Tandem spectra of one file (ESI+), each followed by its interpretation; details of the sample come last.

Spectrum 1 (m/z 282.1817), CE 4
70-100%: 110.0720 [C5H8N3+]
30-70%: 156.0772 [C6H10N3O2+]
10-30%: 282.1830 [precursor]
0-10%: 111.0742, 157.0801, 236.1762 [C13H22N3O+]
Result: 3-(1H-imidazol-5-yl)-2-(octanoylamino)propanoic acid, CCCCCCCC(=O)NC(Cc1cnc[nH]1)C(=O)O or a close isomer (C14H23N3O3, [M+H]+).
Ranked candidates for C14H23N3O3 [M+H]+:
- 0.18 3-(1H-imidazol-5-yl)-2-(octanoylamino)propanoic acid, CCCCCCCC(=O)NC(Cc1cnc[nH]1)C(=O)O
- 0.82 other

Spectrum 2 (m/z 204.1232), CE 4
70-100%: 85.0289 [C4H5O2+ acylcarnitine marker]
10-30%: 204.1234 [precursor]
0-10%: 85.0730, 86.0326, 144.1021 [C7H14NO2+], 145.0500 [C6H9O4+]
Result: [M]+, C9H18NO4, CC(=O)OC(CC(=O)O)C[N+](C)(C)C, Acetylcarnitine [level 2] Stereochemistry is not determined. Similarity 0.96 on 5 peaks.

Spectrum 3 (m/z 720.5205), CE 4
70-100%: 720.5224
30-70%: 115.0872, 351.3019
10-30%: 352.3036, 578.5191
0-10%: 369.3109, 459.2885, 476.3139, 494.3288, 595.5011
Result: Unknown.

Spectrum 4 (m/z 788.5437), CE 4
70-100%: 603.5361 [C39H71O4+]
30-70%: 604.5383
10-30%: 605.5411
0-10%: 265.2531 [C18H33O+], 352.2855 [C21H38NO3+], 788.5471 [precursor]
Result: PS 36:2, C42H78NO10P, [M+H]+; phosphatidylserine by its class-specific fragments.

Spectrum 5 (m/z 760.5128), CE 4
70-100%: 575.5046 [C37H67O4+]
30-70%: 576.5073
10-30%: 577.5167
0-10%: 184.0734, 578.5198
Result: PS 34:2, C40H74NO10P, [M+H]+; phosphatidylserine by its class-specific fragments.
